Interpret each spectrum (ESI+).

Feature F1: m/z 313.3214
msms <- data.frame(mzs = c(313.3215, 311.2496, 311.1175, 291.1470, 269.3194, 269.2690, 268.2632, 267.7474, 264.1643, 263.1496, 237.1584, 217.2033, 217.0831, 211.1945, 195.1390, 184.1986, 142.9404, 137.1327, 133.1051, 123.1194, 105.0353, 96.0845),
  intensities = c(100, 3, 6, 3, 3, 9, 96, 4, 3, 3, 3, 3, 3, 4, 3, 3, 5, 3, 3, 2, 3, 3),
  ann = c("C19H41N2O+ precursor", NA, NA, NA, NA, NA, "C17H34NO+ (C2H7N lost)", NA, NA, NA, NA, NA, NA, NA, NA, NA, NA, NA, NA, NA, NA, NA))
Assignment: Likely formula C19H40N2O ([M+H]+, ion C19H41N2O+). Eluted at 322 s.
Structure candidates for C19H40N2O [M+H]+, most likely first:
  N-[3-(dimethylamino)propyl]tetradecanamide, CCCCCCCCCCCCCC(=O)NCCCN(C)C, p=46%
  N-[2-(dimethylamino)ethyl]pentadecanamide, CCCCCCCCCCCCCCC(=O)NCCN(C)C, p=3%
  none of these, p=51%

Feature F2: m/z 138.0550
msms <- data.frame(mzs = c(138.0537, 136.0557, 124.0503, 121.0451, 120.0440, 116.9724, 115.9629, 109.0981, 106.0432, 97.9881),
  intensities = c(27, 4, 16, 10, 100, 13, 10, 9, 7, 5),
  ann = c("C7H8NO2+ precursor", NA, NA, NA, "C7H6NO+ (H2O lost)", NA, NA, NA, NA, NA))
Assignment: Ion formula C7H8NO2+; adduct and structure open. Eluted at 129 s.

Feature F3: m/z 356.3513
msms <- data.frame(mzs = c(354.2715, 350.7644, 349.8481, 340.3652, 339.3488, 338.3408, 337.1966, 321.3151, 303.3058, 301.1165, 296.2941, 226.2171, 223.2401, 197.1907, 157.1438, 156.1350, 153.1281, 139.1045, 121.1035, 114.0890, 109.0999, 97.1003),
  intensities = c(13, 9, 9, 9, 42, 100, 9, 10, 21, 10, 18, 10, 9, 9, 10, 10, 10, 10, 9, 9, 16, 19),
  ann = c(NA, NA, NA, NA, NA, "C22H44NO+ (H2O lost)", NA, "C22H41O+ (H2O + NH3 lost)", "C22H39+ (2 H2O + NH3 lost)", NA, "C19H38NO+ (C3H8O lost)", "C14H28NO+", "C16H31+", "C13H25O+", NA, NA, "C10H17O+", NA, NA, NA, "C8H13+", "C7H13+"))
Assignment: Ion formula C22H46NO2+; adduct and structure open. Eluted at 440 s.

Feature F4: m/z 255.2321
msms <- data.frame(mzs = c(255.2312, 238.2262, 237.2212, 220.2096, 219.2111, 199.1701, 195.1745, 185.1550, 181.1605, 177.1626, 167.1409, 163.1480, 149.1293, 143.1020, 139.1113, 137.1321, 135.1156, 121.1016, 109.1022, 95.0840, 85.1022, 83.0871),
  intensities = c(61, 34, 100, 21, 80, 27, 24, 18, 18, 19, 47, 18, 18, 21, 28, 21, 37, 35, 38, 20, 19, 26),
  ann = c("C16H31O2+ precursor", NA, "C16H29O+ (H2O lost)", NA, "C16H27+ (2 H2O lost)", "C12H23O2+ (C4H8 lost)", "C13H23O+ (C3H8O lost)", "C11H21O2+ (C5H10 lost)", "C12H21O+ (C4H10O lost)", "C13H21+ (C3H10O2 lost)", "C11H19O+ (C5H12O lost)", NA, NA, NA, "C9H15O+", "C10H17+", "C10H15+", "C9H13+", "C8H13+", "C7H11+", "C6H13+", "C6H11+"))
Assignment: Ion formula C16H31O2+; adduct and structure open. Eluted at 442 s.

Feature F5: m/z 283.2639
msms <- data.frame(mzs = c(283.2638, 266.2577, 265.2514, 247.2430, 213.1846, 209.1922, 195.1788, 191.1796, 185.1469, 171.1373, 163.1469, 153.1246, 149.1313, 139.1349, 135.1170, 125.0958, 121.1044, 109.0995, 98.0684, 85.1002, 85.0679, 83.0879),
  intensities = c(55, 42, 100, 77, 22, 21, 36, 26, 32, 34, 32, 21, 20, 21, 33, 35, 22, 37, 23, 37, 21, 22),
  ann = c("C18H35O2+ precursor", NA, "C18H33O+ (H2O lost)", "C18H31+ (2 H2O lost)", "C13H25O2+ (C5H10 lost)", "C14H25O+ (C4H10O lost)", NA, NA, NA, "C10H19O2+", NA, NA, "C11H17+", NA, "C10H15+", "C8H13O+", NA, "C8H13+", NA, "C6H13+", NA, NA))
Assignment: Ion formula C18H35O2+; adduct and structure open. Eluted at 479 s.

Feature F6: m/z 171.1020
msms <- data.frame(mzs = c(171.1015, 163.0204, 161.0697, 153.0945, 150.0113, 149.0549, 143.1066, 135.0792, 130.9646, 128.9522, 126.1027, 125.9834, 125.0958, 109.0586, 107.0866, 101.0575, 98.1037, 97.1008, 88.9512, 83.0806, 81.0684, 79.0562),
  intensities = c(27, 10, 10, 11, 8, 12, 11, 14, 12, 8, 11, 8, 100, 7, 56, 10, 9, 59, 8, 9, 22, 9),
  ann = c("C9H15O3+ precursor", NA, NA, NA, NA, NA, "C8H15O2+ (CO lost)", "C9H11O+ (2 H2O lost)", NA, NA, NA, NA, "C8H13O+ (CH2O2 lost)", NA, "C8H11+ (CH2O2 + H2O lost)", NA, NA, "C7H13+ (C2H2O3 lost)", NA, NA, "C6H9+ (C3H6O3 lost)", NA))
Assignment: Ion formula C9H15O3+; adduct and structure open. Eluted at 191 s.
Structure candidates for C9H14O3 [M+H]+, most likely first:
  3-butyl-3-methyloxolane-2,5-dione, CCCCC1(C)CC(=O)OC1=O, p=5%
  3,3,4,4-tetramethyloxane-2,6-dione, CC1(C)CC(=O)OC(=O)C1(C)C, p=5%
  3-methyl-3-propyloxane-2,6-dione, CCCC1(C)CCC(=O)OC1=O, p=3%
  none of these, p=87%

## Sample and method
Organism: Homo sapiens
Acquired on: maXis
Sample: method: maXis Impact, ESI positive; extract: ethanol-water (1:1); time: 4 months after first collection (Time2); material: phone surface swab
Title: Trace detection 10 volunteers 4 months later Time2
